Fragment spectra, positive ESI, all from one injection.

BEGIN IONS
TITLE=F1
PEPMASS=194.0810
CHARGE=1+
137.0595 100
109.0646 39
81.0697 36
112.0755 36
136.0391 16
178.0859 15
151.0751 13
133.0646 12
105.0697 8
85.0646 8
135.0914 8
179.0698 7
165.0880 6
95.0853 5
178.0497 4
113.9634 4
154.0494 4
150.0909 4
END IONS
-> The ion is C10H12NO3+. It comes off at 80 s.
Peak formulas, by exact mass: 81.0697 C6H9+ | 85.0646 C5H9O+ | 95.0853 C7H11+ | 105.0697 C8H9+ | 109.0646 C7H9O+ | 112.0755 C6H10NO+ | 133.0646 C9H9O+ | 136.0391 C7H6NO2+ | 137.0595 C8H9O2+ | 150.0909 C9H12NO+ | 151.0751 C9H11O2+ | 154.0494 C7H8NO3+ | 178.0497 C9H8NO3+

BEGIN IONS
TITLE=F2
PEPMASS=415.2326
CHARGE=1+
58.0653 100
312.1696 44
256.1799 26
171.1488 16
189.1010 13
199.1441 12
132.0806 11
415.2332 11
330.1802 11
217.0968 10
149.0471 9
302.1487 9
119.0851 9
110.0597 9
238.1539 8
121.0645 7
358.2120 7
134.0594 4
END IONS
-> Formula C22H30N4O4, ion [M+H]+. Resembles Tentoxin (O=C1C(CC(C)C)NC(=O)C(C)N(C)C(=O)CNC(=O)C(=Cc2ccccc2)N1C) but not peak for peak; possibly an isomer. Belongs to Carboxylic acids and derivatives. It comes off at 71 s.
Peak formulas, by exact mass: 58.0653 C3H8N+ | 132.0806 C9H10N+ | 171.1488 C9H19N2O+ | 189.1010 C11H13N2O+ | 199.1441 C10H19N2O2+ | 217.0968 C12H13N2O2+ | 238.1539 C12H20N3O2+ | 256.1799 C16H22N3+ | 312.1696 C18H22N3O2+ | 330.1802 C18H24N3O3+ | 358.2120 C20H28N3O3+ | 415.2332 C22H31N4O4+ (precursor)

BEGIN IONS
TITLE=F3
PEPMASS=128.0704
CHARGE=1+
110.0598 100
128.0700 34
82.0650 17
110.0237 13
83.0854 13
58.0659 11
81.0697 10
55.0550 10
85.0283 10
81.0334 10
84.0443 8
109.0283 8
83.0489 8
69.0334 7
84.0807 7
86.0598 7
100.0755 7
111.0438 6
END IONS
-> The ion is C6H10NO2+. It comes off at 84 s.
Peak formulas, by exact mass: 55.0550 C4H7+ | 58.0659 C3H8N+ | 69.0334 C4H5O+ | 81.0334 C5H5O+ | 82.0650 C5H8N+ | 83.0489 C5H7O+ | 84.0443 C4H6NO+ | 84.0807 C5H10N+ | 85.0283 C4H5O2+ | 86.0598 C4H8NO+ | 100.0755 C5H10NO+ | 110.0598 C6H8NO+ | 111.0438 C6H7O2+ | 128.0700 C6H10NO2+ (precursor)

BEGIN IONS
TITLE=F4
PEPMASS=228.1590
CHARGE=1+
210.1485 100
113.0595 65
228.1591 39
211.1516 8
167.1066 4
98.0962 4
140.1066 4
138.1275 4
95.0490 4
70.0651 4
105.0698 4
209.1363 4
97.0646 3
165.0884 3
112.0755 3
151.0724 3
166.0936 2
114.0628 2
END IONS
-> C12H22NO3+; most likely C12H21NO3 as [M+H]+. No structure assigned. It comes off at 78 s.
Peak formulas, by exact mass: 98.0962 C6H12N+ | 113.0595 C6H9O2+ | 140.1066 C8H14NO+ | 167.1066 C10H15O2+ | 210.1485 C12H20NO2+ | 228.1591 C12H22NO3+ (precursor)

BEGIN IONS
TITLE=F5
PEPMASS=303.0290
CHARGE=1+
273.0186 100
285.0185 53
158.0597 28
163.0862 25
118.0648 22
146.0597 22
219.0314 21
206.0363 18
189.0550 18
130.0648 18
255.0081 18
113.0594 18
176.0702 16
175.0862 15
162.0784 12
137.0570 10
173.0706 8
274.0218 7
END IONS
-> C12H13Cl2N2O3+; most likely C12H12Cl2N2O3 as [M+H]+. No structure assigned. It comes off at 71 s.
Peak formulas, by exact mass: 113.0594 C6H9O2+ | 118.0648 C8H8N+ | 130.0648 C9H8N+ | 146.0597 C9H8NO+ | 158.0597 C10H8NO+ | 162.0784 C9H10N2O+• | 163.0862 C9H11N2O+ | 173.0706 C10H9N2O+ | 175.0862 C10H11N2O+ | 176.0702 C10H10NO2+ | 189.0550 C11H9O3+ | 206.0363 C11H9ClNO+ | 219.0314 C11H8ClN2O+ | 255.0081 C11H9Cl2N2O+ | 273.0186 C11H11Cl2N2O2+ | 285.0185 C12H11Cl2N2O2+

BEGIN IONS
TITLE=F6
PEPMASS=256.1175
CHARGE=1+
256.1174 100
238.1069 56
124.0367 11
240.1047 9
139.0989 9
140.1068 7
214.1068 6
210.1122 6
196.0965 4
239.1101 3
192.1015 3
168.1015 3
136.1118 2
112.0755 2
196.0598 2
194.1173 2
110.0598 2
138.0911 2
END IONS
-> C12H18NO5+; most likely C12H17NO5 as [M+H]+. No structure assigned. It comes off at 87 s.
Peak formulas, by exact mass: 136.1118 C9H14N+ | 140.1068 C8H14NO+ | 168.1015 C9H14NO2+ | 192.1015 C11H14NO2+ | 196.0965 C10H14NO3+ | 210.1122 C11H16NO3+ | 214.1068 C10H16NO4+ | 238.1069 C12H16NO4+ | 256.1174 C12H18NO5+ (precursor)

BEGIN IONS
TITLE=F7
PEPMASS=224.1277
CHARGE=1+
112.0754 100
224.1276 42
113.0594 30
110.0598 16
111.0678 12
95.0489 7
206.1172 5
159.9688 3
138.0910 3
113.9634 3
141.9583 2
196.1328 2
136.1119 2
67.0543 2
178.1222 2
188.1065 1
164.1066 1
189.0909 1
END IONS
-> The ion is C12H18NO3+. It comes off at 77 s.
Peak formulas, by exact mass: 95.0489 C6H7O+ | 110.0598 C6H8NO+ | 112.0754 C6H10NO+ | 113.0594 C6H9O2+ | 206.1172 C12H16NO2+ | 224.1276 C12H18NO3+ (precursor)

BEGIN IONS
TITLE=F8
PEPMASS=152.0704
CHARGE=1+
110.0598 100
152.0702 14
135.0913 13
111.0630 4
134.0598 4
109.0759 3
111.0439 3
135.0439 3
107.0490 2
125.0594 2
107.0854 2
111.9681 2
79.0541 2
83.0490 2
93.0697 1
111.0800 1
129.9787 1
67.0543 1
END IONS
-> The ion is C8H10NO2+. It comes off at 76 s.
Peak formulas, by exact mass: 110.0598 C6H8NO+ | 152.0702 C8H10NO2+ (precursor)

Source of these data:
Organism: Alternaria
Mass spectrometer: Q Exactive
Run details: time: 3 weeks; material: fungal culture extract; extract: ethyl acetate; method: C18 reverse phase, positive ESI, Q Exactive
Dataset: Chemical and Genetic Fungal Diversity
